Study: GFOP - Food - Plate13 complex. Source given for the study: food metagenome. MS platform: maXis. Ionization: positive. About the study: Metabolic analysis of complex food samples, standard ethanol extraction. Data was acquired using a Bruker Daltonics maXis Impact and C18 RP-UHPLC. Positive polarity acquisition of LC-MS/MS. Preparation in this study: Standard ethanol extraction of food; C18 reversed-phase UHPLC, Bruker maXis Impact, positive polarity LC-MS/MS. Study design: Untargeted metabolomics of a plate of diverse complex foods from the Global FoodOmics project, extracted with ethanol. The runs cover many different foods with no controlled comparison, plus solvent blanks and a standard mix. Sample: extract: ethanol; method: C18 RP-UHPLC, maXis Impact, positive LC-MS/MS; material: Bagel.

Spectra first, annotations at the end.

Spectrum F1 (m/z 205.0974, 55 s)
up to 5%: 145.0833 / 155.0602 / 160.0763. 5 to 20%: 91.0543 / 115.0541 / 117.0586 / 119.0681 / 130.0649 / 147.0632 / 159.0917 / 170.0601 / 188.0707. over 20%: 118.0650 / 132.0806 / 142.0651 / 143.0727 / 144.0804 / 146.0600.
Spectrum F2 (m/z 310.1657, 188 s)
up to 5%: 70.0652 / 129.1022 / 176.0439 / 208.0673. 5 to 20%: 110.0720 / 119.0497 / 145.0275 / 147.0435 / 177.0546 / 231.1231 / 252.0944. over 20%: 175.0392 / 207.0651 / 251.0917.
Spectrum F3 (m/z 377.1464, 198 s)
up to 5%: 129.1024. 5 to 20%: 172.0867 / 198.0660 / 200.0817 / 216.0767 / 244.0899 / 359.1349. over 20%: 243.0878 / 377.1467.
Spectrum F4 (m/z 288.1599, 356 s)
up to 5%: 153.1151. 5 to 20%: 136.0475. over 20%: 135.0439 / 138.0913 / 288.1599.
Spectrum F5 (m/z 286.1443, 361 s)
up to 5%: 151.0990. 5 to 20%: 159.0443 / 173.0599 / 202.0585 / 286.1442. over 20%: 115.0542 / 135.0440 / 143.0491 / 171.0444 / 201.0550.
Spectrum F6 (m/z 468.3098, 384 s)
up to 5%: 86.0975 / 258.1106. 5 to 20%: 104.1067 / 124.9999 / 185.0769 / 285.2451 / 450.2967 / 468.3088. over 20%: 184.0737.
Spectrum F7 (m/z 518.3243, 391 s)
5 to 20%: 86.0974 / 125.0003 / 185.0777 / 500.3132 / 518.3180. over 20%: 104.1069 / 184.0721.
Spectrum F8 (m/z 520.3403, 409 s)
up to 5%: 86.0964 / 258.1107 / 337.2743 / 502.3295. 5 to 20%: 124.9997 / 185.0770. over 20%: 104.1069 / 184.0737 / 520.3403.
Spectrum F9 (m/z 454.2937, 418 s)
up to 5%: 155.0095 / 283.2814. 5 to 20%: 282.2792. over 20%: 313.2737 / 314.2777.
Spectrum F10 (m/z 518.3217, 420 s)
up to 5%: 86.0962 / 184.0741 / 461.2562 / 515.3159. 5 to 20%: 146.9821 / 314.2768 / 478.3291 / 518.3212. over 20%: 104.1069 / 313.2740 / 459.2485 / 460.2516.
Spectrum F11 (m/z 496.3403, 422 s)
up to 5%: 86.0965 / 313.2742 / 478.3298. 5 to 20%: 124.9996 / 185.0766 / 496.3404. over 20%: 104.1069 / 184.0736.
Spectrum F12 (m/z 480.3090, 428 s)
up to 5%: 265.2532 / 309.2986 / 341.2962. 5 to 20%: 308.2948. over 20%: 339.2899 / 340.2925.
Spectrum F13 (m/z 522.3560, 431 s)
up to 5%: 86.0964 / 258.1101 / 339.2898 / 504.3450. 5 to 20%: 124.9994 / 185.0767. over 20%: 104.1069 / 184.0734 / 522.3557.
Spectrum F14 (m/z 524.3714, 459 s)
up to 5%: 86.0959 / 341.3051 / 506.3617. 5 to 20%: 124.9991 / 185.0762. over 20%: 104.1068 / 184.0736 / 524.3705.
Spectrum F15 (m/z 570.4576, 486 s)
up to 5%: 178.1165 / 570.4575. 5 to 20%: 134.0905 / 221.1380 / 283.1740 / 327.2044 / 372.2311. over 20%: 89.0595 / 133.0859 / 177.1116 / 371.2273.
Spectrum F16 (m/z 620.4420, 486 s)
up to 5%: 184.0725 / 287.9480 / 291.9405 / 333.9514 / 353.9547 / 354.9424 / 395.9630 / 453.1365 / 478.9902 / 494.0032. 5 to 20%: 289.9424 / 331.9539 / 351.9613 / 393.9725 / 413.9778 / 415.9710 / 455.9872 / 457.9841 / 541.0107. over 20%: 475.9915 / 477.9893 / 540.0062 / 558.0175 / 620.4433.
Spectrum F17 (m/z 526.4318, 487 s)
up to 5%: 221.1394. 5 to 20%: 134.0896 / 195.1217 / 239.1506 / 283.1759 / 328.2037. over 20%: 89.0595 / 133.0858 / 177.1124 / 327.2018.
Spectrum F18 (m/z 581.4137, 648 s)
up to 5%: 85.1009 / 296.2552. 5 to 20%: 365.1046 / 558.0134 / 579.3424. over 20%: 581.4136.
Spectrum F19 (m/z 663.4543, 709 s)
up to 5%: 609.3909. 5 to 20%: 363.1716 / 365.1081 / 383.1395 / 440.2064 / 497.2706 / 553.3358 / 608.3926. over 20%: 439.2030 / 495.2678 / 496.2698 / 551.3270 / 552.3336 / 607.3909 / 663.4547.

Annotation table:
F1 (205.0974): C11H12N2O2, seen as [M+H]+. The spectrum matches Tryptophan, c1ccc2c(CC(N)C(=O)O)c[nH]c2c1 (MSI level 2). (Indoles and derivatives).
Peaks:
- 91.0543: C7H7+ (loss of C4H6N2O2)
- 115.0541: C9H7+ (loss of C2H6N2O2)
- 118.0650: C8H8N+ (*c1c[nH]c2ccccc12)
- 130.0649: C9H8N+ indolylmethyl (quinolinium)
- 132.0806: C9H10N+ (*Cc1c[nH]c2ccccc12)
- 142.0651: C10H8N+ (loss of CH5NO2)
- 143.0727: C10H9N+•
- 144.0804: C10H10N+ (loss of CH3NO2)
- 146.0600: C9H8NO+ (loss of C2H5NO)
- 159.0917: C10H11N2+ tryptophan immonium
- 170.0601: C11H8NO+ (loss of H2O + NH3)
- 188.0707: C11H10NO2+ (loss of NH3)
F2 (310.1657): Sinapine, COc1cc(C=CC(=O)OCC[N+](C)(C)C)cc(OC)c1O; C16H24NO5, [M]+. No standard was run. Class: Cinnamic acids and derivatives.
Peaks:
- 119.0497: C8H7O+ (loss of C8H17NO4)
- 145.0275: C9H5O2+ (loss of C7H19NO3)
- 147.0435: C9H7O2+ coumaroyl acylium
- 177.0546: C10H9O3+ feruloyl acylium
- 207.0651: C11H11O4+ (*C(=O)C=Cc1cc(OC)c(O)c(OC)c1)
- 231.1231: C11H19O5+ (loss of C5H5N)
- 251.0917: C13H15O5+ (*CCOC(=O)C=Cc1cc(OC)c(O)c(OC)c1)
Candidates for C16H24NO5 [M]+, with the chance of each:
- Sinapine, COc1cc(C=CC(=O)OCC[N+](C)(C)C)cc(OC)c1O (94%)
- other (6%)
F3 (377.1464): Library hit: Riboflavin; C17H20N4O6; [M+H]+; Cc1cc2nc3c(O)nc(=O)nc-3n(CC(O)C(O)C(O)CO)c2cc1C. (Organoheterocyclic compounds / Pteridines and derivatives).
Peaks:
- 172.0867: C10H10N3+
- 198.0660: C11H8N3O+ (loss of C6H13NO5)
- 200.0817: C11H10N3O+ (loss of C6H11NO5)
- 243.0878: C12H11N4O2+ (*n1c2nc(=O)nc(O)c-2nc2cc(C)c(C)cc21)
- 359.1349: C17H19N4O5+ (loss of H2O)
- 377.1467: C17H21N4O6+ (precursor)
F4 (288.1599): Level 2: Piperanine | C17H21NO3 | [M+H]+ | O=C(C=CCCc1ccc2c(c1)OCO2)N1CCCCC1. Belongs to Organoheterocyclic compounds > Benzodioxoles.
Peaks:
- 135.0439: C8H7O2+ methylenedioxybenzyl or methoxybenzoyl
- 138.0913: C8H12NO+ (*C=CC(=O)N1CCCCC1)
- 288.1599: C17H22NO3+ (precursor)
F5 (286.1443): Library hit: Piperine; C17H19NO3; [M+H]+; O=C(C=CC=Cc1ccc2c(c1)OCO2)N1CCCCC1. Belongs to Alkaloids and derivatives.
Peaks:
- 115.0542: C9H7+ (loss of C8H13NO3)
- 135.0440: C8H7O2+ (loss of C9H13NO)
- 143.0491: C10H7O+ (loss of C7H13NO2)
- 159.0443: C10H7O2+ (loss of C7H13NO)
- 171.0444: C11H7O2+ (loss of C6H13NO)
- 173.0599: C11H9O2+ (*C=CC=Cc1ccc2c(c1)OCO2)
- 201.0550: C12H9O3+ (*C(=O)C=CC=Cc1ccc2c(c1)OCO2)
- 286.1442: C17H20NO3+ (precursor)
F6 (468.3098): LPC 14:0, C22H46NO7P, [M+H]+; lysophosphatidylcholine by its class-specific fragments.
Peaks:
- 104.1067: C5H14NO+
- 124.9999: C2H6O4P+
- 184.0737: C5H15NO4P+
- 450.2967: C22H45NO6P+ (loss of H2O)
- 468.3088: C22H47NO7P+ (precursor)
F7 (518.3243): Level 3: LPC 18:3 | C26H48NO7P | [M+H]+. The chain is known only by its carbons and double bonds.
Peaks:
- 104.1069: C5H14NO+
- 125.0003: C2H6O4P+
- 184.0721: C9H12O4+•
- 500.3132: C26H47NO6P+ (loss of H2O)
- 518.3180: C26H49NO7P+ (precursor)
F8 (520.3403): lysophosphatidylcholine; LPC 18:2; C26H50NO7P; [M+H]+.
Peaks:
- 104.1069: C5H14NO+
- 124.9997: C2H6O4P+
- 184.0737: C5H15NO4P+
- 502.3295: C26H49NO6P+ (loss of H2O)
- 520.3403: C26H51NO7P+ (precursor)
F9 (454.2937): LPE 16:0, C21H44NO7P, [M+H]+; lysophosphatidylethanolamine by its class-specific fragments.
Peaks:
- 282.2792: C18H36NO+ (loss of C3H9O6P)
- 313.2737: C19H37O3+ (loss of C2H8NO4P)
F10 (518.3217): [M+Na]+ of C24H50NO7P. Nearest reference: LPC 16:0; the fit is partial. Compound class: lysophosphatidylcholine.
Peaks:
- 86.0962: C5H12N+
- 104.1069: C5H14NO+
- 146.9821: C2H5NaO4P+
- 313.2740: C19H37O3+
- 459.2485: C21H41NaO7P+ (loss of C3H9N)
- 518.3212: C24H50NNaO7P+ (precursor)
F11 (496.3403): Level 3: LPC 16:0 | C24H50NO7P | [M+H]+.
Peaks:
- 86.0965: C5H12N+
- 104.1069: C5H14NO+
- 124.9996: C2H6O4P+
- 184.0736: C5H15NO4P+
- 313.2742: C19H37O3+ (loss of C5H14NO4P)
- 496.3404: C24H51NO7P+ (precursor)
F12 (480.3090): Level 3: LPE 18:1 | C23H46NO7P | [M+H]+.
Peaks:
- 308.2948: C20H38NO+ (loss of C3H9O6P)
- 339.2899: C21H39O3+ (loss of C2H8NO4P)
F13 (522.3560): Fragments are those of a lysophosphatidylcholine. Mass fits LPC 18:1, C26H52NO7P, as [M+H]+.
Peaks:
- 104.1069: C5H14NO+
- 124.9994: C2H6O4P+
- 184.0734: C5H15NO4P+
- 339.2898: C21H39O3+ (loss of C5H14NO4P)
- 504.3450: C26H51NO6P+ (loss of H2O)
- 522.3557: C26H53NO7P+ (precursor)
F14 (524.3714): LPC 18:0, C26H54NO7P, [M+H]+; lysophosphatidylcholine by its class-specific fragments.
Peaks:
- 104.1068: C5H14NO+
- 124.9991: C2H6O4P+
- 184.0736: C5H15NO4P+
- 341.3051: C21H41O3+ (loss of C5H14NO4P)
- 506.3617: C26H53NO6P+ (loss of H2O)
- 524.3705: C26H55NO7P+ (precursor)
F15 (570.4576): Ion C29H64NO9+, likely [M+NH4]+ of C29H60O9; structure open. Class: Organooxygen compounds.
Peaks:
- 89.0595: C4H9O2+
- 133.0859: C6H13O3+
- 177.1116: C8H17O4+
- 221.1380: C10H21O5+
- 283.1740: C12H27O7+
- 371.2273: C16H35O9+ (loss of C13H29N)
- 570.4575: C29H64NO9+ (precursor)
Candidates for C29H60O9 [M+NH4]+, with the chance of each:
- CCCCCCCCCCCC(C)OCCOCCOCCOCCOCCOCCOCCOCCO (26%)
- CCCCCCCCCCCCCOCCOCCOCCOCCOCCOCCOCCOCCO (14%)
- CCCCCCCCCCC(CC)OCCOCCOCCOCCOCCOCCOCCOCCO (in silico) (4%)
- CCCCCCC(CCCCCC)OCCOCCOCCOCCOCCOCCOCCOCCO (in silico) (3%)
- other (53%)
F16 (620.4420): Not annotated.
F17 (526.4318): Ion C27H60NO8+, likely [M+NH4]+ of C27H56O8; structure open. Class: Organooxygen compounds.
Peaks:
- 195.1217: C8H19O5+
- 283.1759: C12H27O7+
- 327.2018: C14H31O8+ (loss of C13H29N)
Candidates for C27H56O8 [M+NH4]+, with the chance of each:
- CCCCCCCCCCCCCOCCOCCOCCOCCOCCOCCOCCO (19%)
- CCCCCCCCCCCC(C)OCCOCCOCCOCCOCCOCCOCCO (in silico) (10%)
- other (71%)
F18 (581.4137): No annotation.
F19 (663.4543): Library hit: Tris(2,4-di-tert-butylphenyl)phosphate; C42H63O4P; [M+H]+; CC(C)(C)c1ccc(OP(=O)(Oc2ccc(C(C)(C)C)cc2C(C)(C)C)Oc2ccc(C(C)(C)C)cc2C(C)(C)C)c(C(C)(C)C)c1. (Organic acids and derivatives / Organic phosphoric acids and derivatives).
Peaks:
- 383.1395: C22H24O4P+
- 439.2030: C26H32O4P+
- 551.3270: C34H48O4P+ (loss of C8H16)
- 607.3909: C38H56O4P+ (loss of C4H8)
- 663.4547: C42H64O4P+ (precursor)
